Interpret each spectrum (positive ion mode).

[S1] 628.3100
104.054|15 [C4H10NS+]
129.103|15 [C6H13N2O+]
130.087|7 [C6H12NO2+]
147.113|35 [C6H15N2O2+]
169.095|8
226.154|13
238.119|9 [C11H16N3O3+]
244.165|100 [C11H22N3O3+]
245.167|11
314.115|37
315.199|18
385.154|10
386.120|7
628.309|81 [precursor]
-> Ion C27H46N7O8S+, likely [M+H]+ of C27H45N7O8S; structure open. tR 1.5 min.
Candidates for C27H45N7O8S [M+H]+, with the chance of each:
- 0.20 CSCCC(NC(=O)C(C)NC(=O)C1CCC(=O)N1)C(=O)NC(C)C(=O)N1CCCC1C(=O)NC(CCCCN)C(=O)O (in silico)
- 0.80 not listed

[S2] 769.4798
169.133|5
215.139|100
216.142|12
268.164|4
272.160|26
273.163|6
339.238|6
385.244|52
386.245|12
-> The ion is C36H65N8O10+. Likely class: Polypeptides. tR 3.6 min.

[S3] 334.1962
86.098|26 [C5H12N+]
101.073|16 [C4H9N2O+]
102.056|5 [C4H8NO2+]
105.034|5 [C7H5O+]
120.066|7 [C4H10NO3+]
124.111|9 [C8H14N+]
126.091|7 [C7H12NO+]
130.050|4 [C5H8NO3+]
142.122|31 [C8H16NO+]
143.119|12 [C7H15N2O+]
169.134|10 [C9H17N2O+]
187.144|100 [C9H19N2O2+]
188.147|13
215.138|7 [C10H19N2O3+]
-> Ion C14H28N3O6+, likely [M+H]+ of C14H27N3O6; structure open. tR 0.7 min.

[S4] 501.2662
86.098|7 [C5H12N+]
157.134|54 [C8H17N2O+]
167.082|8 [C8H11N2O2+]
185.128|35 [C9H17N2O2+]
195.078|8 [C9H11N2O3+]
203.102|100
204.104|15
212.105|8
241.081|19
276.168|10 [C10H22N5O4+]
283.092|33
299.170|9
300.119|20
317.145|17
-> Ion C21H37N6O8+, likely [M+H]+ of C21H36N6O8; structure open. Likely class: Polypeptides. tR 0.8 min.
Candidates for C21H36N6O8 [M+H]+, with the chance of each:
- 0.07 CC(C)CC(NC(=O)C(C)N)C(=O)NC(CC(N)=O)C(=O)N1CCCC1C(=O)NC(CO)C(=O)O (in silico)
- 0.04 CCC(C)C(NC(=O)C(C)N)C(=O)NC(CC(N)=O)C(=O)N1CCCC1C(=O)NC(CO)C(=O)O (in silico)
- 0.89 not listed

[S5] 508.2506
86.098|8 [C5H12N+]
110.072|100 [C5H8N3+]
111.073|8
156.077|5 [C6H10N3O2+]
209.102|13
223.155|5
227.114|56
228.116|8
391.207|35
392.214|5
419.201|16 [C19H27N6O5+]
420.206|7
437.213|7 [C19H29N6O6+]
508.250|38 [precursor]
-> Ion C22H34N7O7+, likely [M+H]+ of C22H33N7O7; structure open. Likely class: Polypeptides. tR 2.2 min.
Candidates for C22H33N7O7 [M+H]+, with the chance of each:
- 0.21 CCC(C)C(NC(=O)CNC(=O)C1CCC(=O)N1)C(=O)NC(Cc1cnc[nH]1)C(=O)NC(C)C(=O)O (in silico)
- 0.79 not listed

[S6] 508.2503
86.098|8 [C5H12N+]
110.072|100 [C5H8N3+]
111.075|7
156.077|10 [C6H10N3O2+]
209.103|17
223.155|6
227.113|44
228.117|8
254.148|6 [C7H20N5O5+]
391.207|22
392.210|9
419.202|18 [C19H27N6O5+]
420.203|6
508.249|47 [precursor]
-> Ion C22H34N7O7+, likely [M+H]+ of C22H33N7O7; structure open. tR 1.7 min.
Candidates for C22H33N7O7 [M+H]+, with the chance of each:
- 0.21 CCC(C)C(NC(=O)CNC(=O)C1CCC(=O)N1)C(=O)NC(Cc1cnc[nH]1)C(=O)NC(C)C(=O)O (in silico)
- 0.79 not listed

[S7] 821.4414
155.082|16 [C7H11N2O2+]
169.134|71 [C9H17N2O+]
197.129|13 [C10H17N2O2+]
215.139|100
272.160|43
338.134|37
385.244|30
409.208|42
410.211|12
437.203|77
438.205|18
550.287|32
581.365|16
607.307|25
-> Ion C38H61N8O12+, likely [M+H]+ of C38H60N8O12; structure open. Likely class: Polypeptides. tR 4.8 min.
Candidates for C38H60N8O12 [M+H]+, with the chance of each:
- 0.20 CC(C)CC(NC(=O)C(NC(=O)C1CCCN1C(=O)C(CCC(=O)O)NC(=O)C1CCC(=O)N1)C(C)C)C(=O)NCC(=O)N1CCCC1C(=O)NC(C(=O)O)C(C)C (in silico)
- 0.80 not listed

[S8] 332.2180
86.098|89 [C5H12N+]
118.087|42 [C5H12NO2+]
142.123|46 [C8H16NO+]
152.107|10 [C9H14NO+]
155.118|20 [C8H15N2O+]
173.129|50 [C8H17N2O2+]
183.115|11 [C9H15N2O2+]
187.144|40 [C9H19N2O2+]
201.123|29 [C9H17N2O3+]
219.133|100 [C9H19N2O4+]
220.137|11
221.104|26
249.098|28
306.119|11
-> Ion C15H30N3O5+, likely [M+H]+ of C15H29N3O5; structure open. tR 3.4 min.
Candidates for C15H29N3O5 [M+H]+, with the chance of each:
- 0.07 Leu-Thr-Val, CC(C)CC(N)C(=O)NC(C(=O)NC(C(=O)O)C(C)C)C(C)O
- 0.05 Ile-Thr-Val, CCC(C)C(N)C(=O)NC(C(=O)NC(C(=O)O)C(C)C)C(C)O
- 0.88 not listed

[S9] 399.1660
140.143|10
160.082|5
167.062|12 [C11H7N2+]
185.070|24 [C11H9N2O+]
195.056|9 [C12H7N2O+]
212.084|5
213.067|27 [C12H9N2O2+]
213.138|5
214.066|12
248.114|6
266.127|100
267.128|21 [C15H15N4O+]
268.131|13
294.123|7 [C17H16N3O2+]
-> Ion C20H23N4O5+, likely [M+H]+ of C20H22N4O5; structure open. tR 6.0 min.
Candidates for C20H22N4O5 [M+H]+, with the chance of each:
- 0.20 CC(C)C(NC(=O)c1cc2c(cn1)[nH]c1ccccc12)C(=O)NC(CO)C(=O)O (in silico)
- 0.80 not listed

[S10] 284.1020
123.118|4
140.051|11 [C10H6N+]
167.061|43 [C11H7N2+]
168.063|12
185.071|100 [C11H9N2O+]
186.075|5
195.055|7 [C12H7N2O+]
213.066|25 [C12H9N2O2+]
238.097|11 [C14H12N3O+]
239.103|4
-> Ion C15H14N3O3+, likely [M+H]+ of C15H13N3O3; structure open. Likely class: Indoles and derivatives. tR 6.0 min.
Candidates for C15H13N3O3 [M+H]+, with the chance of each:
- 0.51 2-(9H-pyrido[3,4-b]indole-3-carbonylamino)propanoic acid, CC(NC(=O)c1cc2c(cn1)[nH]c1ccccc12)C(=O)O
- 0.08 CC(NC(=O)c1nccc2c1[nH]c1ccccc12)C(=O)O (in silico)
- 0.41 not listed

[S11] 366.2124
110.072|100 [C5H8N3+]
111.076|11
116.072|7 [C5H10NO2+]
156.077|11 [C6H10N3O2+]
166.061|43 [C7H8N3O2+]
178.133|18 [C10H16N3+]
181.098|8 [C9H13N2O2+]
190.134|12 [C11H16N3+]
195.112|9 [C10H15N2O2+]
223.154|16
234.122|29
235.119|23 [C11H15N4O2+]
251.149|33 [C12H19N4O2+]
254.160|7 [C11H20N5O2+]
-> Ion C17H28N5O4+, likely [M+H]+ of C17H27N5O4; structure open. tR 0.3 min.
Candidates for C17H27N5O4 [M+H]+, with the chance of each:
- 0.47 CC(C)CC(N)C(=O)NC(Cc1cnc[nH]1)C(=O)N1CCCC1C(=O)O
- 0.11 CCC(C)C(N)C(=O)NC(Cc1cnc[nH]1)C(=O)N1CCCC1C(=O)O
- 0.42 not listed

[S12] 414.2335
86.097|11 [C5H12N+]
116.072|8 [C5H10NO2+]
130.051|26 [C5H8NO3+]
143.116|17
147.078|51 [C5H11N2O3+]
169.132|6
183.148|16
213.122|21
214.127|10
219.132|9
227.102|20
244.128|100
245.130|18
316.189|8 [C14H26N3O5+]
-> Ion C18H32N5O6+, likely [M+H]+ of C18H31N5O6; structure open. tR 1.3 min.
Candidates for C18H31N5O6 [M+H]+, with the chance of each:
- 0.11 CCC(C)C(NC(=O)CN)C(=O)N1CCCC1C(=O)NC(CCC(N)=O)C(=O)O (in silico)
- 0.10 CC(C)CC(NC(=O)CN)C(=O)N1CCCC1C(=O)NC(CCC(N)=O)C(=O)O (in silico)
- 0.79 not listed

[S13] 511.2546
130.066|17 [C9H8N+]
227.118|100 [C14H15N2O+]
228.120|20
229.154|11 [C11H21N2O3+]
255.112|80
256.116|19
283.106|20
284.111|4
-> Ion C27H35N4O6+, likely [M+H]+ of C27H34N4O6; structure open. tR 5.5 min.

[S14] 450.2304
138.054|7
164.067|5
169.058|8
225.120|27
261.119|7
266.110|9
304.162|6
322.172|61
323.175|15
405.210|49 [C18H30N4NaO5+]
406.209|11
433.203|16 [C19H30N4NaO6+]
434.211|7
450.230|100 [precursor]
-> Ion C19H33N5NaO6+, likely [M+Na]+ of C19H33N5O6; structure open. Likely class: Polypeptides. tR 1.1 min.
Candidates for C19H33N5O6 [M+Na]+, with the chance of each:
- 0.14 CC(C)CC(NC(=O)C(C)N)C(=O)N1CCCC1C(=O)NC(CCC(N)=O)C(=O)O (in silico)
- 0.05 CCC(C)C(NC(=O)C(C)N)C(=O)N1CCCC1C(=O)NC(CCC(N)=O)C(=O)O (in silico)
- 0.81 not listed

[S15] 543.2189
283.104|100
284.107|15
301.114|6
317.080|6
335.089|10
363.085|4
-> The ion is C28H32N4NaO6+. tR 1.4 min.

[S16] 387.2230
101.072|5 [C4H9N2O+]
128.107|13 [C7H14NO+]
173.129|42 [C8H17N2O2+]
187.107|100 [C8H15N2O3+]
188.110|11
-> Ion C17H31N4O6+, likely [M+H]+ of C17H30N4O6; structure open. tR 0.7 min.

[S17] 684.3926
86.098|4 [C5H12N+]
213.087|8
215.139|19 [C10H19N2O3+]
230.114|100
231.116|10
243.134|87
244.137|9
329.181|7
356.218|41
357.220|9
427.290|5
455.284|10
681.322|18
682.324|14
-> Ion C31H54N7O10+, likely [M+H]+ of C31H53N7O10; structure open. Likely class: Carboxylic acids and derivatives. tR 4.3 min.

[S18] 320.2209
103.055|10 [C8H7+]
107.053|4
120.081|100 [C8H10N+ phenylalanine immonium]
121.083|12
131.049|6 [C9H7O+]
166.086|14 [C9H12NO2+ from *NC(Cc1ccccc1)C(=O)O]
-> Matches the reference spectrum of Phe-C10:0. Formula C19H29NO3, ion [M+H]+, structure CCCCCCCCCC(=O)NC(Cc1ccccc1)C(=O)O. tR 7.5 min.

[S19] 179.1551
107.061|9 [C6H7N2+]
108.069|12
121.077|38 [C7H9N2+]
122.085|100
123.092|73 [C7H11N2+]
124.094|6
135.092|17 [C8H11N2+]
136.099|9
179.155|32 [precursor]
-> Ion C11H19N2+, likely [M+H]+ of C11H18N2; structure open. Likely class: Diazines. tR 6.4 min.
Candidates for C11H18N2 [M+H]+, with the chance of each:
- 0.48 Cc1cnc(C)c(CCC(C)C)n1
- 0.12 3,5-dimethyl-2-(3-methylbutyl)pyrazine, Cc1cnc(CCC(C)C)c(C)n1
- 0.04 5-Isopentyl-2,3-dimethylpyrazine, Cc1ncc(CCC(C)C)nc1C
- 0.36 not listed

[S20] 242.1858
84.084|15
85.041|15 [C3H5N2O+]
86.097|23 [C5H12N+]
112.076|37 [C6H10NO+]
113.034|46 [C4H5N2O2+]
113.108|72 [C6H13N2+]
114.043|17
141.103|100 [C7H13N2O+]
152.144|67 [C10H18N+]
170.104|21
180.139|15 [C11H18NO+]
197.164|74 [C11H21N2O+]
225.159|82 [C12H21N2O2+]
226.163|26
-> Ion C12H24N3O2+, likely [M+H]+ of C12H23N3O2; structure open. tR 0.7 min.
Candidates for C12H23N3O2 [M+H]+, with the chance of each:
- 0.27 3-(4-aminobutyl)-6-(2-methylpropyl)piperazine-2,5-dione, CC(C)CC1NC(=O)C(CCCCN)NC1=O
- 0.08 3-(4-aminobutyl)-6-[(2S)-butan-2-yl]piperazine-2,5-dione, CCC(C)C1NC(=O)C(CCCCN)NC1=O (in silico)
- 0.65 not listed

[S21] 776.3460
136.077|24 [C8H10NO+]
203.103|100
204.105|11
225.123|18
340.149|63
343.197|18
351.202|12
366.165|13
383.192|25
411.186|62
412.187|14
428.212|10
518.257|16
574.250|12
-> Ion C35H50N7O13+, likely [M+H]+ of C35H49N7O13; structure open. Likely class: Polypeptides. tR 4.3 min.
Candidates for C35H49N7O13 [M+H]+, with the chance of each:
- 0.10 CC(C)CC(NC(=O)C1CCC(=O)N1)C(=O)NC(CC(=O)O)C(=O)NC(C)C(=O)NC(Cc1ccc(O)cc1)C(=O)N1CCCC1C(=O)NC(CO)C(=O)O (in silico)
- 0.90 not listed

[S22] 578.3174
110.072|9 [C5H8N3+]
136.076|32 [C8H10NO+]
137.080|7
183.149|100 [C10H19N2O+]
184.152|17
211.144|70 [C11H19N2O2+]
212.146|9
217.132|10 [C8H17N4O3+]
219.133|23
235.143|29
263.136|15 [C9H19N4O5+]
298.174|16
316.185|82
317.189|11
-> Ion C28H44N5O8+, likely [M+H]+ of C28H43N5O8; structure open. tR 3.9 min.

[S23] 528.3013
171.114|17 [C8H15N2O2+]
183.149|87 [C10H19N2O+]
184.154|13
199.109|11 [C9H15N2O3+]
211.143|81
212.150|9 [C9H18N5O+]
215.139|34 [C10H19N2O3+]
217.118|100 [C9H17N2O4+]
300.153|13 [C8H22N5O7+]
312.192|33
313.197|10
318.165|35
510.286|11
528.303|10 [precursor]
-> Ion C24H42N5O8+, likely [M+H]+ of C24H41N5O8; structure open. tR 1.9 min.
Candidates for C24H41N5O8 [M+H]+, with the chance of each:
- 0.13 CC(C)CC(NC(=O)C1CCCN1)C(=O)NC(C(=O)N1CCCC1C(=O)NC(C(=O)O)C(C)O)C(C)O (in silico)
- 0.05 CCC(C)C(NC(=O)C1CCCN1)C(=O)NC(C(=O)N1CCCC1C(=O)NC(C(=O)O)C(C)O)C(C)O (in silico)
- 0.82 not listed

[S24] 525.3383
126.057|5 [C6H8NO2+]
129.102|10 [C6H13N2O+]
130.086|5 [C6H12NO2+]
147.113|13 [C6H15N2O2+]
157.133|11 [C8H17N2O+]
195.111|6
213.123|7 [C10H17N2O3+]
226.154|14
244.165|70 [C11H22N3O3+]
245.169|12
341.217|100
342.221|11
525.339|7 [precursor]
-> Ion C25H45N6O6+, likely [M+H]+ of C25H44N6O6; structure open. Likely class: Polypeptides. tR 0.5 min.
Candidates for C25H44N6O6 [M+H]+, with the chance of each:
- 0.15 CCC(C)C(NC(=O)C(C)N)C(=O)N1CCCC1C(=O)N1CCCC1C(=O)NC(CCCCN)C(=O)O (in silico)
- 0.09 CC(C)CC(NC(=O)C(C)N)C(=O)N1CCCC1C(=O)N1CCCC1C(=O)NC(CCCCN)C(=O)O (in silico)
- 0.76 not listed

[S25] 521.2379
136.076|14 [C8H10NO+]
155.082|6 [C7H11N2O2+]
233.128|4
261.123|100
262.127|14
-> The ion is C28H33N4O6+. Likely class: Carboxylic acids and derivatives. tR 1.7 min.

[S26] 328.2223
86.098|64 [C5H12N+]
87.101|20
110.070|11 [C5H8N3+]
116.071|100 [C5H10NO2+]
117.075|11
120.083|13 [C8H10N+]
130.066|11 [C9H8N+]
177.059|9
185.165|54 [C10H21N2O+]
186.167|19
197.128|12 [C10H17N2O2+]
211.105|10
213.159|12 [C11H21N2O2+]
229.153|23
-> The ion is C16H30N3O4+. tR 1.6 min.
Candidates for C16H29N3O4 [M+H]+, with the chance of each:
- 0.19 Ile-Val-Pro, CCC(C)C(N)C(=O)NC(C(=O)N1CCCC1C(=O)O)C(C)C
- 0.15 Val-Ile-Pro, CCC(C)C(NC(=O)C(N)C(C)C)C(=O)N1CCCC1C(=O)O
- 0.11 Leu-Val-Pro, CC(C)CC(N)C(=O)NC(C(=O)N1CCCC1C(=O)O)C(C)C
- 0.10 Val-Leu-Pro, CC(C)CC(NC(=O)C(N)C(C)C)C(=O)N1CCCC1C(=O)O
- 0.45 not listed

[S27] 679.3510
110.072|53 [C5H8N3+]
155.092|50
244.128|88
248.114|25
249.101|23
266.123|94
267.124|27
305.136|24
323.143|52
408.235|66
436.227|100
437.229|27
622.022|23
679.351|83 [precursor]
-> Ion C29H47N10O9+, likely [M+H]+ of C29H46N10O9; structure open. tR 1.1 min.
Candidates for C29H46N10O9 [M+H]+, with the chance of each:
- 0.46 CC(C)CC(NC(=O)CNC(=O)C(CCC(N)=O)NC(=O)C(N)Cc1cnc[nH]1)C(=O)N1CCCC1C(=O)NC(CCC(N)=O)C(=O)O
- 0.05 CCC(C)C(NC(=O)CNC(=O)C(CCC(N)=O)NC(=O)C(N)Cc1cnc[nH]1)C(=O)N1CCCC1C(=O)NC(CCC(N)=O)C(=O)O (in silico)
- 0.49 not listed

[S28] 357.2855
95.089|29
112.087|33 [C5H10N3+]
113.073|19 [C5H9N2O+]
115.088|22 [C5H11N2O+]
116.071|46 [C5H10NO2+]
130.100|26
158.093|83 [C6H12N3O2+]
159.097|28
175.119|100 [C6H15N4O2+]
200.203|29 [C12H26NO+]
297.249|25
298.237|96 [C17H32NO3+]
340.256|64
357.284|87 [precursor]
-> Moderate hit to Arg-C12:0, CCCCCCCCCCCC(=O)NC(CCCN=C(N)N)C(=O)O; C18H36N4O3 as [M+H]+. The formula is firmer than the structure. The spectrum does not place double bonds or branches. Compound class: Carboxylic acids and derivatives. tR 6.3 min.

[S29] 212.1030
99.092|8 [C5H11N2+]
123.093|9 [C7H11N2+]
125.072|100 [C6H9N2O+]
126.074|13
127.087|5 [C6H11N2O+]
151.087|8 [C8H11N2O+]
153.066|7 [C7H9N2O2+]
169.098|10 [C8H13N2O2+]
195.076|21 [C9H11N2O3+]
-> Ion C9H14N3O3+, likely [M+H]+ of C9H13N3O3; structure open. Likely class: Carboxylic acids and derivatives. tR 0.4 min.
Candidates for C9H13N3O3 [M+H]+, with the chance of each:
- 0.06 NC(=O)CC1NC(=O)C2CCCN2C1=O (in silico)
- 0.04 2-amino-3-(4,6-dimethyl-2-oxopyrimidin-1-yl)propanoic acid, Cc1cc(C)n(CC(N)C(=O)O)c(=O)n1
- 0.90 not listed

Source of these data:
Organism: Staphylococcus aureus
Instrument: maxis
Preparation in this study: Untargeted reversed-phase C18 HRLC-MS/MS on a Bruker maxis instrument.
Sample metadata: medium: CA-MHB
Study: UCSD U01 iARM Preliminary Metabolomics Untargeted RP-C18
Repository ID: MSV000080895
